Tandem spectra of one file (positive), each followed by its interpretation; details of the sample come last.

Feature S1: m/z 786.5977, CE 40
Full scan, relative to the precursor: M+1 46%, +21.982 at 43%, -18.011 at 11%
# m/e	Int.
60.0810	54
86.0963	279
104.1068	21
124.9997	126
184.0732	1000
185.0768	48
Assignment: Fragments are those of a phosphatidylcholine. Mass fits PC 36:2, C44H84NO8P, as [M+H]+. Sum composition; the individual chains are not resolved. Retention 216 s.

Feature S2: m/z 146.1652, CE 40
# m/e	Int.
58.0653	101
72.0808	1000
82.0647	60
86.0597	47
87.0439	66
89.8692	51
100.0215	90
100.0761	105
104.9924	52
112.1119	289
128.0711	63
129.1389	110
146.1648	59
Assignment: Assigned ions: 129.1389 C7H17N2+, 72.0808 C4H10N+, 58.0653 C3H8N+. [M+H]+ of C7H19N3: spermidine, NCCCCNCCCN, or an isomer much like it. Class: Organonitrogen compounds. Retention 153 s.
Structure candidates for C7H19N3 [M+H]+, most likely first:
spermidine, NCCCCNCCCN, p=0.46
something else, p=0.54

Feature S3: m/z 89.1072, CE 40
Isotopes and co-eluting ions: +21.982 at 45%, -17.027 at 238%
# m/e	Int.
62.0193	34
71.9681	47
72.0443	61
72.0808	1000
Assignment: Likely formula C4H12N2 ([M+H]+, ion C4H13N2+). Class: Organonitrogen compounds. Retention 168 s.
Structure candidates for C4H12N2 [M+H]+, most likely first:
Putrescine, NCCCCN, p=0.14
1,1-Dimethylethylenediamine, CN(C)CCN, p=0.06
N'-methylpropane-1,3-diamine, CNCCCN, p=0.04
N-Ethylethylenediamine, CCNCCN, p=0.04
something else, p=0.72

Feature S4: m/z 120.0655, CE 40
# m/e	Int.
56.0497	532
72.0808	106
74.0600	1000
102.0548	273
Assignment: Likely formula C4H9NO3 ([M+H]+, ion C4H10NO3+). Class: Carboxylic acids and derivatives. Retention 199 s.
Structure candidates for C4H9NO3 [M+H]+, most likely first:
threonine, CC(O)C(N)C(=O)O, p=0.16
something else, p=0.84

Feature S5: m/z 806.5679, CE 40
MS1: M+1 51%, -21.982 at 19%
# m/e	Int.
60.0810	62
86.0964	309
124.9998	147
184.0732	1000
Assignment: Level 3: PC 38:6 | C46H80NO8P | [M+H]+. Retention 210 s.

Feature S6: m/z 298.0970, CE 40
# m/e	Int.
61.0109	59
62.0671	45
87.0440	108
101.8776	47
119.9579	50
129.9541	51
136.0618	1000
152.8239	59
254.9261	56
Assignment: Fragments: 136.0618 C5H6N5+, 87.0440 C4H7O2+, 61.0109 C2H5S+. [M+H]+ of C11H15N5O3S: 5'-methylthioadenosine, CSCC1OC(n2cnc3c(N)ncnc32)C(O)C1O, or an isomer much like it. Class: 5'-deoxyribonucleosides. Retention 165 s.
Structure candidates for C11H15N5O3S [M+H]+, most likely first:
5'-methylthioadenosine, CSCC1OC(n2cnc3c(N)ncnc32)C(O)C1O, p=0.46
something else, p=0.54

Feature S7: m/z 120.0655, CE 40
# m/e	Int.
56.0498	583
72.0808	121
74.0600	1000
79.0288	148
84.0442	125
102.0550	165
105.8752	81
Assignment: Likely formula C4H9NO3 ([M+H]+, ion C4H10NO3+). Class: Carboxylic acids and derivatives. Retention 155 s.
Structure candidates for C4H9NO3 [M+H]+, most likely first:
threonine, CC(O)C(N)C(=O)O, p=0.16
something else, p=0.84

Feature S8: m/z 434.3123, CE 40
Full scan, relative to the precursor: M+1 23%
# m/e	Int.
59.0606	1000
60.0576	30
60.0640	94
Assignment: Composition C23H40N5O3+; not identified further. Another ion of the same compound would help confirm this. Retention 182 s.

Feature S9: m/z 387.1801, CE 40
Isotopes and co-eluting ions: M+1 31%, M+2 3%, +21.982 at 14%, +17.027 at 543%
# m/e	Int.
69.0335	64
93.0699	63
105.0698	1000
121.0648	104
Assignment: Composition C22H27O6+; not identified further. Retention 189 s.

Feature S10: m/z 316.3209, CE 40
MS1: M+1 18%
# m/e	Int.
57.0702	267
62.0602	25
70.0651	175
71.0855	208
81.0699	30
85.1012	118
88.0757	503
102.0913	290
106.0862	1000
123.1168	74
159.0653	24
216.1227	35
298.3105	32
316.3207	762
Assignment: Fragments: 106.0862 C4H12NO2+, 88.0757 C4H10NO+. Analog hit: Lauryldiethanolamine | CCCCCCCCCCCCN(CCO)CCO | [M+H]+ | delta +42.0470 | +C3H6. 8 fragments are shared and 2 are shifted. Ion C19H42NO2+, neutral C19H41NO2. Reads as C3H6 more (longer chain). The link is tentative. Retention 195 s.

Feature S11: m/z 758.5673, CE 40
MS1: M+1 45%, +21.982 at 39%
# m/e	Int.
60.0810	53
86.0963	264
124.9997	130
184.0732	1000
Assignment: Main product ions: 184.0732 C5H15NO4P+, 124.9997 C2H6O4P+, 86.0963 C5H12N+, 60.0810 C3H10N+. Level 3: PC 34:2 | C42H80NO8P | [M+H]+. Retention 214 s.

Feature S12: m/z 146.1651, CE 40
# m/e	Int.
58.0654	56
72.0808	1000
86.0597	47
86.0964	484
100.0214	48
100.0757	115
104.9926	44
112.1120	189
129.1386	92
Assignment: Fragments: 129.1386 C7H17N2+, 86.0964 C5H12N+, 72.0808 C4H10N+, 58.0654 C3H8N+. Likely formula C7H19N3 ([M+H]+, ion C7H20N3+). Class: Organonitrogen compounds. Retention 202 s.

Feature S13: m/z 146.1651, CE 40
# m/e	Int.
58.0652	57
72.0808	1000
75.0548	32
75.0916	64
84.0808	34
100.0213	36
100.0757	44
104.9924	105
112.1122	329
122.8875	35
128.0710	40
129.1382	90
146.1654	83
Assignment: [M+H]+ of spermidine (C7H19N3); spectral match. NCCCCNCCCN. Class: Organic nitrogen compounds / Organonitrogen compounds. Retention 227 s.

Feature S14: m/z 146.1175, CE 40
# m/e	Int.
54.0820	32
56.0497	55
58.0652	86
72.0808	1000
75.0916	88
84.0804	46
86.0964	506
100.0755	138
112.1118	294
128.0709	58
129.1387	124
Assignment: Composition C7H16NO2+; not identified further. Class: Carboxylic acids and derivatives. Retention 199 s.

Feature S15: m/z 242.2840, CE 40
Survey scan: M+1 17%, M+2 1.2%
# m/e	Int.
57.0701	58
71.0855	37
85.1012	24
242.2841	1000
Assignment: Composition C16H36N+; not identified further. Class: Organonitrogen compounds. Retention 221 s.

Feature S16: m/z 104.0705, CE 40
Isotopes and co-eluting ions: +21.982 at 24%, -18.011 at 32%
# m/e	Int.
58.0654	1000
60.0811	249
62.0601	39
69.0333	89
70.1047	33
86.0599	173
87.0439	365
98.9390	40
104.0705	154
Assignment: Likely formula C4H9NO2 ([M+H]+, ion C4H10NO2+). Retention 219 s.

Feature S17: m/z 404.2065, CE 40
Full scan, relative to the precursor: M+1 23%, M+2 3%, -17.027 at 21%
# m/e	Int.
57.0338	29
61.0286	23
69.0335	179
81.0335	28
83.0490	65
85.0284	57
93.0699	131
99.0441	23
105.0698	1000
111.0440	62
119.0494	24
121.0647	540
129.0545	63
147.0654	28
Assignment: Likely formula C22H26O6 ([M+NH4]+, ion C22H30NO6+). Retention 182 s.
Structure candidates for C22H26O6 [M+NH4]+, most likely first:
Cc1ccc(C2OC3COC(c4ccc(C)cc4)OC3C(C(O)CO)O2)cc1, p=0.47
Cc1ccc(C2OCC(C(O)C(O)C3COC(c4ccc(C)cc4)O3)O2)cc1, p=0.09
Cc1ccccc1C1OC2COC(c3ccccc3C)OC2C(C(O)CO)O1, p=0.04
Cc1ccc(C2OCC(C3OC(c4ccc(C)cc4)OC3C(O)CO)O2)cc1, p=0.03
something else, p=0.37

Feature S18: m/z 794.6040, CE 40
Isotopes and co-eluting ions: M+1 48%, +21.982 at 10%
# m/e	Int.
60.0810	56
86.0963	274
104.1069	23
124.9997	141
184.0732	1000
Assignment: Level 3: PC O-38:5 | C46H84NO7P | [M+H]+. Only the total of carbons and double bonds is known. Retention 208 s.

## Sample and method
Species: Homo sapiens
MS platform: Thermo Q Exactive Plus Orbitrap
Clinical group: glioblastoma
Material: tumor-infiltrating myeloid cells
This injection: chromatography: HILIC; Water''s Xbridge amide (100 x 3mm, 3.5 um); treatment: Tumor
Dataset: Title: Myeloid cell-derived creatine in the hypoxic niche promotes glioblastoma growth
Accession: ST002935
